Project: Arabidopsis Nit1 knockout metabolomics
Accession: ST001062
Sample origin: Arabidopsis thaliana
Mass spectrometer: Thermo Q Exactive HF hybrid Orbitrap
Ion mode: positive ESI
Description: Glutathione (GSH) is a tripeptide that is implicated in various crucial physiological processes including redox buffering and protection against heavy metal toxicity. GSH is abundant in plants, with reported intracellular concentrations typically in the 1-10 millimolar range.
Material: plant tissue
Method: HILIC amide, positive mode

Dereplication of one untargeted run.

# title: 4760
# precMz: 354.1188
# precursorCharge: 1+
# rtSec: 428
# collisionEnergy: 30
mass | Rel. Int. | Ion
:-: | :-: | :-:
354.1188 | 0.012 | C16H20NO8+ precursor
336.1846 | 0.036 | 
318.1753 | 0.014 | 
300.1633 | 0.096 | 
282.1524 | 0.049 | 
272.1862 | 0.014 | 
270.1522 | 0.033 | 
236.1647 | 0.063 | 
218.1544 | 0.050 | 
207.0654 | 1.000 | C11H11O4+
206.1537 | 0.025 | 
192.1419 | 0.032 | 
175.0392 | 0.376 | C10H7O3+
147.0442 | 0.079 | C9H7O2+
119.0494 | 0.055 | C8H7O+
95.0491 | 0.012 | 
ID: Composition C16H20NO8+; not identified further.

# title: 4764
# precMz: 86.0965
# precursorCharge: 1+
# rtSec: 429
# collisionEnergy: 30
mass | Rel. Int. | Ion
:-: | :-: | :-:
86.0966 | 1.000 | C5H12N+ precursor
69.0701 | 0.783 | C5H9+ (loss of NH3)
69.0338 | 0.017 | 
68.0499 | 0.018 | 
58.0655 | 0.108 | C3H8N+ (loss of C2H4)
57.0577 | 0.240 | 
56.0498 | 0.026 | 
53.0025 | 0.016 | 
ID: Composition C5H12N+; not identified further.

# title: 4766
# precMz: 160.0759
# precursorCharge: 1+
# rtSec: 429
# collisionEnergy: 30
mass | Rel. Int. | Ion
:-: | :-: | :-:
160.0760 | 1.000 | 
158.0714 | 0.080 | 
148.0760 | 0.080 | 
145.0522 | 0.067 | C9H7NO+•
142.9960 | 0.152 | 
132.0808 | 0.189 | C9H10N+ (loss of CO)
130.0653 | 0.110 | C9H8N+ (loss of CH2O)
117.0572 | 0.022 | C8H7N+•
115.0575 | 0.026 | 
105.0448 | 0.101 | 
96.0808 | 0.163 | 
95.0493 | 0.211 | C6H7O+ (loss of C4H3N)
77.0384 | 0.028 | C6H5+ (loss of C4H5NO)
69.0700 | 0.060 | 
67.0544 | 0.045 | C5H7+ (loss of C5H3NO)
65.0057 | 0.033 | 
61.0108 | 0.028 | 
53.0390 | 0.058 | C4H5+
ID: Composition C10H10NO+; not identified further.

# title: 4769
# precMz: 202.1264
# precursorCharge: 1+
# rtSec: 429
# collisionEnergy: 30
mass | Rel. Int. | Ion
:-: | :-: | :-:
202.1263 | 1.000 | C10H20NOS+ precursor
138.1279 | 0.397 | C9H16N+ from *CCCCCCCCC#N
121.1014 | 0.073 | C9H13+ (loss of CH7NOS)
110.0965 | 0.009 | 
97.1012 | 0.013 | 
96.0809 | 0.062 | C6H10N+ from *CCCCCC#N
95.0857 | 0.038 | C7H11+
93.0700 | 0.162 | C7H9+
82.0652 | 0.057 | C5H8N+ from *CCCCC#N
81.0701 | 0.038 | C6H9+
79.0544 | 0.049 | C6H7+
72.0808 | 0.014 | 
70.0653 | 0.011 | 
69.0700 | 0.012 | 
67.0545 | 0.015 | 
65.0058 | 0.080 | 
58.0655 | 0.019 | 
55.0547 | 0.013 | 
ID: C10H19NOS, seen as [M+H]+. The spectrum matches 9-methanesulfinylnonanenitrile, CS(=O)CCCCCCCCC#N (MSI level 2). Class: Organosulfur compounds / Sulfoxides.

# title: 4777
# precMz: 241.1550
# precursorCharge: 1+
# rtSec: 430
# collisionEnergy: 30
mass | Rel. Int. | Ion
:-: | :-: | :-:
241.1548 | 1.000 | C12H21N2O3+ precursor
196.0968 | 0.010 | C10H14NO3+ (loss of C2H7N)
196.0653 | 0.007 | 
128.1072 | 0.009 | C7H14NO+
112.0759 | 0.005 | C6H10NO+
84.0809 | 0.007 | C5H10N+
70.0654 | 0.007 | C4H8N+
58.0654 | 0.008 | C3H8N+
ID: Composition C12H21N2O3+; not identified further. Class: Carboxylic acids and derivatives.
Candidates, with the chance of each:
N,N-dimethyl-prolyl-proline, C[N+]1(C)CCCC1C(=O)N1CCCC1C(=O)O as [M]+, p=30%
CN(C)CCC=CC(=O)N1CCCC1C(=O)O as [M+H]+ (in silico), p=3%
none of these, p=67%

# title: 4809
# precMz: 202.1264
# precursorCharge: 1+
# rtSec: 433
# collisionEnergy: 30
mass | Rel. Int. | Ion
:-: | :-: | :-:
202.1263 | 1.000 | C10H20NOS+ precursor
156.1023 | 0.015 | 
138.1279 | 0.387 | C9H16N+ from *CCCCCCCCC#N
121.1013 | 0.070 | C9H13+ (loss of CH7NOS)
97.1012 | 0.014 | 
96.0809 | 0.050 | C6H10N+ from *CCCCCC#N
95.0857 | 0.033 | C7H11+
93.0700 | 0.151 | C7H9+
82.0652 | 0.053 | C5H8N+ from *CCCCC#N
81.0701 | 0.036 | C6H9+
79.0544 | 0.044 | C6H7+
72.0809 | 0.013 | 
70.0652 | 0.013 | 
67.0545 | 0.013 | 
65.0058 | 0.075 | 
58.0655 | 0.019 | 
56.0499 | 0.010 | 
55.0548 | 0.013 | 
ID: Level 2: 9-methanesulfinylnonanenitrile | C10H19NOS | [M+H]+ | CS(=O)CCCCCCCCC#N. Class: Sulfoxides.

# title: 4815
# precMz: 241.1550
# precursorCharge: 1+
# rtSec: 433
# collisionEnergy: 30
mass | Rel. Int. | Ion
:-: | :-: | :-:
241.1549 | 1.000 | C12H21N2O3+ precursor
196.0970 | 0.011 | C10H14NO3+ (loss of C2H7N)
196.0644 | 0.006 | 
128.1071 | 0.010 | C7H14NO+
84.0810 | 0.007 | C5H10N+
58.0655 | 0.010 | C3H8N+
ID: Composition C12H21N2O3+; not identified further.

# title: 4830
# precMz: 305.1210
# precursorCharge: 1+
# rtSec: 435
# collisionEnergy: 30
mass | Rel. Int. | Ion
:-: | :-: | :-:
305.1211 | 1.000 | C11H22NaO8+ precursor
143.0344 | 0.008 | C6H7O4+
125.0235 | 0.005 | C6H5O3+
ID: Likely formula C11H22O8 ([M+Na]+, ion C11H22NaO8+). This ion alone may not settle the call.
